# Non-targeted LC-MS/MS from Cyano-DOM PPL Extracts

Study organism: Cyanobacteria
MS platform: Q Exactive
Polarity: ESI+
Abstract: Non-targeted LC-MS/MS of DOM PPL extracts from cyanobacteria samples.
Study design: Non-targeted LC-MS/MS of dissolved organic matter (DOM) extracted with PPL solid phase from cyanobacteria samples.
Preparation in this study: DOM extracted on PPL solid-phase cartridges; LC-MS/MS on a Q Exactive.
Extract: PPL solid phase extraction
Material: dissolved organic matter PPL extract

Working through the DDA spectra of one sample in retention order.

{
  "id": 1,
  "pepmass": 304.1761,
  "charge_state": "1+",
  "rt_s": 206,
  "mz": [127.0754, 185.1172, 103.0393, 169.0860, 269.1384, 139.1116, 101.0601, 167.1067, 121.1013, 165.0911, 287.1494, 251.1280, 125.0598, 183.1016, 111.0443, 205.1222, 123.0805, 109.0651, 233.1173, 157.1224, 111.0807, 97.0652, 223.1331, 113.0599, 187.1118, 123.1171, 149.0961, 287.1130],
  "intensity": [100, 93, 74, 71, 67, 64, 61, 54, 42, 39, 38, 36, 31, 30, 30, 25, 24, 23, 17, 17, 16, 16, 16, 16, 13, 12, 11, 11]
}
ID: The ion is C14H26NO6+.
Peak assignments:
97.0652: C6H9O+
101.0601: C5H9O2+
103.0393: C4H7O3+
109.0651: C7H9O+
111.0443: C6H7O2+
111.0807: C7H11O+
113.0599: C6H9O2+
121.1013: C9H13+
123.0805: C8H11O+
123.1171: C9H15+
125.0598: C7H9O2+
127.0754: C7H11O2+
139.1116: C9H15O+
149.0961: C10H13O+
157.1224: C9H17O2+
165.0911: C10H13O2+
167.1067: C10H15O2+
169.0860: C9H13O3+
183.1016: C10H15O3+
185.1172: C10H17O3+
187.1118: C13H15O+
205.1222: C13H17O2+ (loss of CH9NO4)
223.1331: C13H19O3+ (loss of CH7NO3)
233.1173: C14H17O3+ (loss of H9NO3)
251.1280: C14H19O4+ (loss of 2 H2O + NH3)
269.1384: C14H21O5+ (loss of H2O + NH3)
287.1494: C14H23O6+ (loss of NH3)

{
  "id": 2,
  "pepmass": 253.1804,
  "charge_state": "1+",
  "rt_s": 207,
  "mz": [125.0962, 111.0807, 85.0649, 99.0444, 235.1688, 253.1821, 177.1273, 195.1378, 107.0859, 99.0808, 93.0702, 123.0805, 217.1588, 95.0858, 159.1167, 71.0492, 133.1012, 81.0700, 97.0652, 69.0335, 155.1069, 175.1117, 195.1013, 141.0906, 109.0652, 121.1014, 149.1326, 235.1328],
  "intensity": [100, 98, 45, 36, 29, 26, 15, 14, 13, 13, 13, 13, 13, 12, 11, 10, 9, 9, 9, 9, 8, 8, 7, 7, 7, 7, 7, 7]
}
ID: The ion is C15H25O3+.
Peak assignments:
69.0335: C4H5O+
71.0492: C4H7O+
81.0700: C6H9+
85.0649: C5H9O+
93.0702: C7H9+
95.0858: C7H11+
97.0652: C6H9O+
99.0444: C5H7O2+
99.0808: C6H11O+
107.0859: C8H11+
109.0652: C7H9O+
111.0807: C7H11O+
121.1014: C9H13+
123.0805: C8H11O+
125.0962: C8H13O+
133.1012: C10H13+
141.0906: C8H13O2+
149.1326: C11H17+
155.1069: C9H15O2+ (loss of C6H10O)
159.1167: C12H15+ (loss of C3H10O3)
175.1117: C12H15O+ (loss of C3H10O2)
177.1273: C12H17O+ (loss of C3H8O2)
195.1013: C11H15O3+ (loss of C4H10)
195.1378: C12H19O2+ (loss of C3H6O)
217.1588: C15H21O+ (loss of 2 H2O)
235.1688: C15H23O2+ (loss of H2O)
253.1821: precursor

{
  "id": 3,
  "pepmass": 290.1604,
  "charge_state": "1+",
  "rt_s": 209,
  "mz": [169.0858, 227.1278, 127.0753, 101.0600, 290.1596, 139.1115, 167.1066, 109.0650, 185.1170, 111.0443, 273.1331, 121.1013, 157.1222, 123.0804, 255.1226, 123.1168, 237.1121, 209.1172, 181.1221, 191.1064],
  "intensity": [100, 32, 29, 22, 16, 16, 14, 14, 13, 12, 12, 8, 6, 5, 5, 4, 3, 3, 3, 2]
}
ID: The ion is C13H24NO6+.
Peak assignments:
101.0600: C5H9O2+
109.0650: C7H9O+
111.0443: C6H7O2+
121.1013: C9H13+
123.0804: C8H11O+
127.0753: C7H11O2+
139.1115: C9H15O+
157.1222: C9H17O2+
167.1066: C10H15O2+
169.0858: C9H13O3+
185.1170: C10H17O3+
227.1278: C12H19O4+ (loss of CH5NO2)
255.1226: C13H19O5+ (loss of H2O + NH3)
273.1331: C13H21O6+ (loss of NH3)
290.1596: precursor

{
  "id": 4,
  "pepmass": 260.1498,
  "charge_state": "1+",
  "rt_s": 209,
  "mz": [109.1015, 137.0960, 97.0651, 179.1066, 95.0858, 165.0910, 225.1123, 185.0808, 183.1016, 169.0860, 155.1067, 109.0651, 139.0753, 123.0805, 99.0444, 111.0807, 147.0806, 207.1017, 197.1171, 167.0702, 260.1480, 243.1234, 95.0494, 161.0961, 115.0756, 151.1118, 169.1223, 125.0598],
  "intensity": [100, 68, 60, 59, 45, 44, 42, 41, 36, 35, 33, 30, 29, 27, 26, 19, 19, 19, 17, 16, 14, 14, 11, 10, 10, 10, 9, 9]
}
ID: The ion is C12H22NO5+.
Peak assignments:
95.0494: C6H7O+
95.0858: C7H11+
97.0651: C6H9O+
99.0444: C5H7O2+
109.0651: C7H9O+
109.1015: C8H13+
111.0807: C7H11O+
115.0756: C6H11O2+
123.0805: C8H11O+
125.0598: C7H9O2+
137.0960: C9H13O+
139.0753: C8H11O2+
147.0806: C10H11O+
151.1118: C10H15O+
155.1067: C9H15O2+
161.0961: C11H13O+ (loss of CH9NO4)
165.0910: C10H13O2+ (loss of C2H9NO3)
167.0702: C9H11O3+ (loss of C3H11NO2)
169.0860: C9H13O3+ (loss of C3H9NO2)
169.1223: C10H17O2+ (loss of C2H5NO3)
179.1066: C11H15O2+ (loss of CH7NO3)
183.1016: C10H15O3+ (loss of C2H7NO2)
185.0808: C9H13O4+ (loss of C3H9NO)
197.1171: C11H17O3+ (loss of CH5NO2)
207.1017: C12H15O3+ (loss of 2 H2O + NH3)
225.1123: C12H17O4+ (loss of H2O + NH3)
243.1234: C12H19O5+ (loss of NH3)
260.1480: precursor

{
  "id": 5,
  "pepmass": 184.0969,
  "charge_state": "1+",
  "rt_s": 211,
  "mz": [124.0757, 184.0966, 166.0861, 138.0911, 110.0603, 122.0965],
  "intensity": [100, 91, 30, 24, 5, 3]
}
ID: Likely formula C9H13NO3 ([M+H]+, ion C9H14NO3+).
Candidates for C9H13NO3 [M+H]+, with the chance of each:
CC1(C)OC(=O)C2C(=O)NCCC21, p=7%
O=C(O)CC12CCCN1C(=O)CC2 (in silico), p=4%
none of these, p=89%
Peak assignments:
110.0603: C6H8NO+ (loss of C3H6O2)
124.0757: C7H10NO+ (loss of C2H4O2)
138.0911: C8H12NO+ (loss of CH2O2)
166.0861: C9H12NO2+ (loss of H2O)
184.0966: precursor

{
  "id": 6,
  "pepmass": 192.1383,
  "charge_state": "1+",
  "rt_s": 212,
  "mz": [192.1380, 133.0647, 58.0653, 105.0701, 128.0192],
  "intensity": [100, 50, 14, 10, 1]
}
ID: The ion is C12H18NO+.
Candidates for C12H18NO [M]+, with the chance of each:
(4-acetylphenyl)methyl-trimethylazanium, CC(=O)c1ccc(C[N+](C)(C)C)cc1, p=30%
none of these, p=70%
Peak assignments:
58.0653: C3H8N+
105.0701: C8H9+ (loss of C4H9NO)
133.0647: C9H9O+ (loss of C3H9N)
192.1380: precursor

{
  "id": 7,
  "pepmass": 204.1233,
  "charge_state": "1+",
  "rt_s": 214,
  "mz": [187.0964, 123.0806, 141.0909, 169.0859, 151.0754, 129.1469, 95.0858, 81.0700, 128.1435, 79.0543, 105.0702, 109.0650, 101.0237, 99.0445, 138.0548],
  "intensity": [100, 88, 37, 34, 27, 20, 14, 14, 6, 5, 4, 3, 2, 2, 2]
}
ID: The ion is C9H18NO4+.
Peak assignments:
79.0543: C6H7+
81.0700: C6H9+
95.0858: C7H11+
105.0702: C8H9+ (loss of CH9NO4)
123.0806: C8H11O+ (loss of CH7NO3)
141.0909: C8H13O2+ (loss of CH5NO2)
151.0754: C9H11O2+ (loss of 2 H2O + NH3)
169.0859: C9H13O3+ (loss of H2O + NH3)
187.0964: C9H15O4+ (loss of NH3)

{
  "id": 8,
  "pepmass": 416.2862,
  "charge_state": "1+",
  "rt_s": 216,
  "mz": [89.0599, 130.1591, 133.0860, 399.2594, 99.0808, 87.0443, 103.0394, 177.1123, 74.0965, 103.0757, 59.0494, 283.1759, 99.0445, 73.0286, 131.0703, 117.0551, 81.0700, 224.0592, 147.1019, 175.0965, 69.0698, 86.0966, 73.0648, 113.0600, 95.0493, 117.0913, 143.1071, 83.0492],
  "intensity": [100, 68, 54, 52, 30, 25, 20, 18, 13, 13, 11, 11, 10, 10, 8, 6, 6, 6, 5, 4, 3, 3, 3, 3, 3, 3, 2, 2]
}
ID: The ion is C18H42NO9+.
Peak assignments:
59.0494: C3H7O+
73.0286: C3H5O2+
81.0700: C6H9+
87.0443: C4H7O2+
89.0599: C4H9O2+
99.0445: C5H7O2+
99.0808: C6H11O+
103.0394: C4H7O3+
103.0757: C5H11O2+
117.0551: C5H9O3+
131.0703: C6H11O3+
133.0860: C6H13O3+
147.1019: C7H15O3+
177.1123: C8H17O4+
283.1759: C12H27O7+
399.2594: C18H39O9+ (loss of NH3)

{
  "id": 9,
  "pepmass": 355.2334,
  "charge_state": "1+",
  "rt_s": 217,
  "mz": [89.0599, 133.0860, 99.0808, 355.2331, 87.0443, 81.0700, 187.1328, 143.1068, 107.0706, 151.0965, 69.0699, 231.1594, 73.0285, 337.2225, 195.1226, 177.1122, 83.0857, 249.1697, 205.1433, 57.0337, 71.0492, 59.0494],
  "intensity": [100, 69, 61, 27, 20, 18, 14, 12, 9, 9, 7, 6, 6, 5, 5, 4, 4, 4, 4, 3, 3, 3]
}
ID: Likely formula C16H34O8 ([M+H]+, ion C16H35O8+). Class: Organooxygen compounds.
Candidates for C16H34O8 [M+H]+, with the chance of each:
CCC(CO)(COCCOCCO)COCCOCCOCCO (in silico), p=15%
none of these, p=85%
Peak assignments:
69.0699: C5H9+
73.0285: C3H5O2+
81.0700: C6H9+
83.0857: C6H11+
87.0443: C4H7O2+
89.0599: C4H9O2+
99.0808: C6H11O+
107.0706: C4H11O3+
133.0860: C6H13O3+
143.1068: C8H15O2+
151.0965: C6H15O4+
177.1122: C8H17O4+
187.1328: C10H19O3+
195.1226: C8H19O5+
337.2225: C16H33O7+ (loss of H2O)
355.2331: precursor

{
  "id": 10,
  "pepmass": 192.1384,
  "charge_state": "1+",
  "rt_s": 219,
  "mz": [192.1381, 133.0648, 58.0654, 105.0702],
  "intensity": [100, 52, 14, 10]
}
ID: The ion is C12H18NO+.
Candidates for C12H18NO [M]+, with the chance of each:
(4-acetylphenyl)methyl-trimethylazanium, CC(=O)c1ccc(C[N+](C)(C)C)cc1, p=30%
none of these, p=70%
Peak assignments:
58.0654: C3H8N+
105.0702: C8H9+ (loss of C4H9NO)
133.0648: C9H9O+ (loss of C3H9N)
192.1381: precursor

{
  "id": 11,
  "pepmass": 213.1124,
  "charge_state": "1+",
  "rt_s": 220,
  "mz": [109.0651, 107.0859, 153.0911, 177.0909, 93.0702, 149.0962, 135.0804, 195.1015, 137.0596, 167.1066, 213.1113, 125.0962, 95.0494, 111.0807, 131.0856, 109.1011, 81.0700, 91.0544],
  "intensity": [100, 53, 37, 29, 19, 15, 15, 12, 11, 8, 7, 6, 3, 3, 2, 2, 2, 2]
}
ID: The ion is C11H17O4+.
Peak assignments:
93.0702: C7H9+
107.0859: C8H11+
109.0651: C7H9O+
125.0962: C8H13O+ (loss of C3H4O3)
135.0804: C9H11O+ (loss of C2H6O3)
137.0596: C8H9O2+ (loss of C3H8O2)
149.0962: C10H13O+ (loss of CH2O2 + H2O)
153.0911: C9H13O2+ (loss of C2H4O2)
167.1066: C10H15O2+ (loss of CH2O2)
177.0909: C11H13O2+ (loss of 2 H2O)
195.1015: C11H15O3+ (loss of H2O)
213.1113: precursor

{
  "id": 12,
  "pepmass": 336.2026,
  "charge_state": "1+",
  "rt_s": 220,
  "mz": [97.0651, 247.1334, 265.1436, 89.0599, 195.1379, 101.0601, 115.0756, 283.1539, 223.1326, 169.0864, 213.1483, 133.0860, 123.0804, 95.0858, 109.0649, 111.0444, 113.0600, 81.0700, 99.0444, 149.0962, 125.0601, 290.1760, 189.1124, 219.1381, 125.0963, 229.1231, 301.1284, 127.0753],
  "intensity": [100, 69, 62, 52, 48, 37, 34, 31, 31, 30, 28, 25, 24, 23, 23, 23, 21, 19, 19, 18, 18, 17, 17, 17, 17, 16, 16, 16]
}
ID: Likely formula C15H26O7 ([M+NH4]+, ion C15H30NO7+).
Peak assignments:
81.0700: C6H9+
89.0599: C4H9O2+
95.0858: C7H11+
97.0651: C6H9O+
99.0444: C5H7O2+
101.0601: C5H9O2+
109.0649: C7H9O+
111.0444: C6H7O2+
113.0600: C6H9O2+
115.0756: C6H11O2+
123.0804: C8H11O+
125.0601: C7H9O2+
125.0963: C8H13O+
127.0753: C7H11O2+
133.0860: C6H13O3+
149.0962: C10H13O+
169.0864: C9H13O3+
189.1124: C9H17O4+
195.1379: C12H19O2+
213.1483: C12H21O3+
219.1381: C14H19O2+
223.1326: C13H19O3+
247.1334: C15H19O3+ (loss of H11NO4)
265.1436: C15H21O4+ (loss of H9NO3)
283.1539: C15H23O5+ (loss of 2 H2O + NH3)

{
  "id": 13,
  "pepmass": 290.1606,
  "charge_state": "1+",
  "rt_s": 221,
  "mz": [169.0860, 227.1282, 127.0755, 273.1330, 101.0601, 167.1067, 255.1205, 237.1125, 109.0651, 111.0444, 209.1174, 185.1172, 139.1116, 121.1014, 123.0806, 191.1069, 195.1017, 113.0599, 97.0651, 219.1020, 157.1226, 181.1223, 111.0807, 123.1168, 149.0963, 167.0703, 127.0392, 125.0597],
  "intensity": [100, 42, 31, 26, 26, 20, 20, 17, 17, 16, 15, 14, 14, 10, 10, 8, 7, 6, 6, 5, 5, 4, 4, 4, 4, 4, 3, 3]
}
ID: Likely formula C13H20O6 ([M+NH4]+, ion C13H24NO6+).
Candidates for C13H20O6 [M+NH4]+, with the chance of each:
6,8-dioxotridecanedioic acid, O=C(O)CCCCC(=O)CC(=O)CCCCC(=O)O, p=5%
CCC1CC(=O)OC(C)CC(=O)OC(C)CC(=O)O1, p=3%
CC(C)(CC(=O)CC(=O)CC(C)(C)C(=O)O)C(=O)O (in silico), p=3%
none of these, p=89%
Peak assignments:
97.0651: C6H9O+
101.0601: C5H9O2+
109.0651: C7H9O+
111.0444: C6H7O2+
111.0807: C7H11O+
113.0599: C6H9O2+
121.1014: C9H13+
123.0806: C8H11O+
123.1168: C9H15+
127.0755: C7H11O2+
139.1116: C9H15O+
149.0963: C10H13O+
157.1226: C9H17O2+
167.1067: C10H15O2+
169.0860: C9H13O3+
181.1223: C11H17O2+
185.1172: C10H17O3+
191.1069: C12H15O2+ (loss of CH9NO4)
195.1017: C11H15O3+ (loss of C2H9NO3)
209.1174: C12H17O3+ (loss of CH7NO3)
219.1020: C13H15O3+ (loss of H9NO3)
227.1282: C12H19O4+ (loss of CH5NO2)
237.1125: C13H17O4+ (loss of 2 H2O + NH3)
273.1330: C13H21O6+ (loss of NH3)

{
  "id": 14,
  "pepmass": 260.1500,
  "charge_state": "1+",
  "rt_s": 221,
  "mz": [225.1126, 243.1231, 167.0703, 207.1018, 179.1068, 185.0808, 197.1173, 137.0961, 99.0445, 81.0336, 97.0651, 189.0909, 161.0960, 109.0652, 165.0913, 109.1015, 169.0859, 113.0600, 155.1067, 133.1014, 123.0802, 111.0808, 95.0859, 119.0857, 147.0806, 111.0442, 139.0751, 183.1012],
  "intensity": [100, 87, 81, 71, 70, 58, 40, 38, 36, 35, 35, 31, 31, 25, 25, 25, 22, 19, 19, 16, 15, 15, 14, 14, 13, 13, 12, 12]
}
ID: Likely formula C12H18O5 ([M+NH4]+, ion C12H22NO5+).
Peak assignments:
81.0336: C5H5O+
95.0859: C7H11+
97.0651: C6H9O+
99.0445: C5H7O2+
109.0652: C7H9O+
109.1015: C8H13+
111.0442: C6H7O2+
111.0808: C7H11O+
113.0600: C6H9O2+
119.0857: C9H11+
123.0802: C8H11O+
133.1014: C10H13+
137.0961: C9H13O+
139.0751: C8H11O2+
147.0806: C10H11O+
155.1067: C9H15O2+
161.0960: C11H13O+ (loss of CH9NO4)
165.0913: C10H13O2+ (loss of C2H9NO3)
167.0703: C9H11O3+ (loss of C3H11NO2)
169.0859: C9H13O3+ (loss of C3H9NO2)
179.1068: C11H15O2+ (loss of CH7NO3)
183.1012: C10H15O3+ (loss of C2H7NO2)
185.0808: C9H13O4+ (loss of C3H9NO)
189.0909: C12H13O2+ (loss of H9NO3)
197.1173: C11H17O3+ (loss of CH5NO2)
207.1018: C12H15O3+ (loss of 2 H2O + NH3)
225.1126: C12H17O4+ (loss of H2O + NH3)
243.1231: C12H19O5+ (loss of NH3)

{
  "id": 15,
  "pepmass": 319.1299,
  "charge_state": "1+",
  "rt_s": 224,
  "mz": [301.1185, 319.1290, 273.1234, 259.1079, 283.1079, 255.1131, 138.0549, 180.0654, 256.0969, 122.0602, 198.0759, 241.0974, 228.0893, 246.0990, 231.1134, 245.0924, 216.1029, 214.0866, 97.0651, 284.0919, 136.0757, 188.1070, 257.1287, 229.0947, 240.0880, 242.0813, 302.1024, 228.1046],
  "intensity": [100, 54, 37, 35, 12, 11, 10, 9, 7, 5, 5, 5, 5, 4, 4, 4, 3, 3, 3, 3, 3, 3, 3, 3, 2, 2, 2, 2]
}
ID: Likely formula C16H18N2O5 ([M+H]+, ion C16H19N2O5+).
Peak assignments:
122.0602: C7H8NO+
138.0549: C7H8NO2+
180.0654: C9H10NO3+
198.0759: C9H12NO4+
241.0974: C14H13N2O2+ (loss of C2H6O3)
255.1131: C15H15N2O2+ (loss of CH2O2 + H2O)
256.0969: C15H14NO3+ (loss of CH5NO2)
259.1079: C14H15N2O3+ (loss of C2H4O2)
273.1234: C15H17N2O3+ (loss of CH2O2)
283.1079: C16H15N2O3+ (loss of 2 H2O)
301.1185: C16H17N2O4+ (loss of H2O)
319.1290: precursor

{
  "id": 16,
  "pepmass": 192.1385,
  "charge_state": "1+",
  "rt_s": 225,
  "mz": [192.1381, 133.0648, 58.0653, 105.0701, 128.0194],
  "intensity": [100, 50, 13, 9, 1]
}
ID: The ion is C12H18NO+.
Candidates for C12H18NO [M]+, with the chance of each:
(4-acetylphenyl)methyl-trimethylazanium, CC(=O)c1ccc(C[N+](C)(C)C)cc1, p=30%
none of these, p=70%
Peak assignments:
58.0653: C3H8N+
105.0701: C8H9+ (loss of C4H9NO)
133.0648: C9H9O+ (loss of C3H9N)
192.1381: precursor

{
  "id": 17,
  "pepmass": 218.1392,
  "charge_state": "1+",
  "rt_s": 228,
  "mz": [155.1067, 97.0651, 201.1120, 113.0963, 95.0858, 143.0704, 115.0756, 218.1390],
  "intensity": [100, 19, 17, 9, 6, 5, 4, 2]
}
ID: The ion is C10H20NO4+.
Peak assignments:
95.0858: C7H11+
97.0651: C6H9O+
113.0963: C7H13O+
143.0704: C7H11O3+ (loss of C3H9NO)
155.1067: C9H15O2+ (loss of CH5NO2)
201.1120: C10H17O4+ (loss of NH3)
218.1390: precursor

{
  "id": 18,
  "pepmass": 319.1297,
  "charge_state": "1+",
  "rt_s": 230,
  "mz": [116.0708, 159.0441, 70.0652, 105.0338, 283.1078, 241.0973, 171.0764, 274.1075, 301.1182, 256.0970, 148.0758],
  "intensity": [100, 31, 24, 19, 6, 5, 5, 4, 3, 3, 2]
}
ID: Likely formula C16H18N2O5 ([M+H]+, ion C16H19N2O5+). Class: Carboxylic acids and derivatives.
Candidates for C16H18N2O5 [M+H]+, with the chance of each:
O=CNC(CC(=O)c1ccccc1)C(=O)N1CCCC1C(=O)O (in silico), p=19%
none of these, p=81%
Peak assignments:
70.0652: C4H8N+
105.0338: C7H5O+
116.0708: C5H10NO2+
159.0441: C10H7O2+
171.0764: C7H11N2O3+
241.0973: C14H13N2O2+ (loss of C2H6O3)
274.1075: C15H16NO4+ (loss of CH3NO)
283.1078: C16H15N2O3+ (loss of 2 H2O)

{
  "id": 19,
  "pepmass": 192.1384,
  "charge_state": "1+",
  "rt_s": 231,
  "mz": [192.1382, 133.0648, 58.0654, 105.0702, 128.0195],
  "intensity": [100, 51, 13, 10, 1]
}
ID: The ion is C12H18NO+.
Candidates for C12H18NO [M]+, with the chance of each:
(4-acetylphenyl)methyl-trimethylazanium, CC(=O)c1ccc(C[N+](C)(C)C)cc1, p=30%
none of these, p=70%
Peak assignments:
58.0654: C3H8N+
105.0702: C8H9+ (loss of C4H9NO)
133.0648: C9H9O+ (loss of C3H9N)
192.1382: precursor

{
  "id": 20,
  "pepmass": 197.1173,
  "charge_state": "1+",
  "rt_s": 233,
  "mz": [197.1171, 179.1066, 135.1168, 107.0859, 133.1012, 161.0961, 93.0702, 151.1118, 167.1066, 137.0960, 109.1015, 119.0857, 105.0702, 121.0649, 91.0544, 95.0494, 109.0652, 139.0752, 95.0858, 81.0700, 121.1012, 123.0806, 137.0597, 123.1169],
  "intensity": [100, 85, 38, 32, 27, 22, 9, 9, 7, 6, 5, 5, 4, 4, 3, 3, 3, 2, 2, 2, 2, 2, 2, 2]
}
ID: C11H16O3, seen as [M+H]+. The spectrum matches Loliolide, CC1(C)CC(O)CC2(C)OC(=O)C=C12 (MSI level 2). Class: Organoheterocyclic compounds > Benzofurans.
Peak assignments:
81.0700: C6H9+
91.0544: C7H7+
93.0702: C7H9+
95.0494: C6H7O+
95.0858: C7H11+
105.0702: C8H9+ (loss of C3H8O3)
107.0859: C8H11+ (loss of C3H6O3)
109.0652: C7H9O+ (loss of C4H8O2)
109.1015: C8H13+ (loss of C3H4O3)
119.0857: C9H11+ (loss of C2H6O3)
121.0649: C8H9O+ (loss of C3H8O2)
123.0806: C8H11O+ (loss of C3H6O2)
123.1169: C9H15+ (loss of C2H2O3)
133.1012: C10H13+ (loss of CH2O2 + H2O)
135.1168: C10H15+ (loss of CH2O3)
137.0597: C8H9O2+ (loss of C3H8O)
137.0960: C9H13O+ (loss of C2H4O2)
151.1118: C10H15O+ (loss of CH2O2)
161.0961: C11H13O+ (loss of 2 H2O)
179.1066: C11H15O2+ (loss of H2O)
197.1171: precursor

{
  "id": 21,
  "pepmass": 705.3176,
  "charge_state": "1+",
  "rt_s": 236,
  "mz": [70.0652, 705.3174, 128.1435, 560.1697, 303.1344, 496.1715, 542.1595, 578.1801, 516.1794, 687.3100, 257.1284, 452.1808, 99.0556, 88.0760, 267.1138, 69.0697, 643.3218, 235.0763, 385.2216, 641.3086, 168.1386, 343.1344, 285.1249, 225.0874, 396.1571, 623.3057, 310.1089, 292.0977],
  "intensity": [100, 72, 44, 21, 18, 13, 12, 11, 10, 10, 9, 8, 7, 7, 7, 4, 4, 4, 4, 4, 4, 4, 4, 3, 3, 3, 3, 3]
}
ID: Level 4: C29H43F3N8O9 | [M+H]+.
Peak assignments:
69.0697: C5H9+
70.0652: C4H8N+
88.0760: C4H10NO+
99.0556: C4H7N2O+
128.1435: C8H18N+
542.1595: C21H24F2N6O9+•
560.1697: C21H25F3N7O8+
578.1801: C21H27F3N7O9+
643.3218: C27H44FN8O9+ (loss of C2F2)
687.3100: C29H42F3N8O8+ (loss of H2O)
705.3174: precursor

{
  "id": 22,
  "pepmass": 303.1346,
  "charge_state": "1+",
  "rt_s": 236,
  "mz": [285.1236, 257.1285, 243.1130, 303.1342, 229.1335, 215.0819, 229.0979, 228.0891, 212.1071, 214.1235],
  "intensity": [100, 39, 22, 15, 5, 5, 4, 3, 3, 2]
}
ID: The ion is C16H19N2O4+.
Peak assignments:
215.0819: C12H11N2O2+ (loss of C4H8O2)
229.1335: C14H17N2O+ (loss of C2H2O3)
243.1130: C14H15N2O2+ (loss of C2H4O2)
257.1285: C15H17N2O2+ (loss of CH2O2)
285.1236: C16H17N2O3+ (loss of H2O)
303.1342: precursor
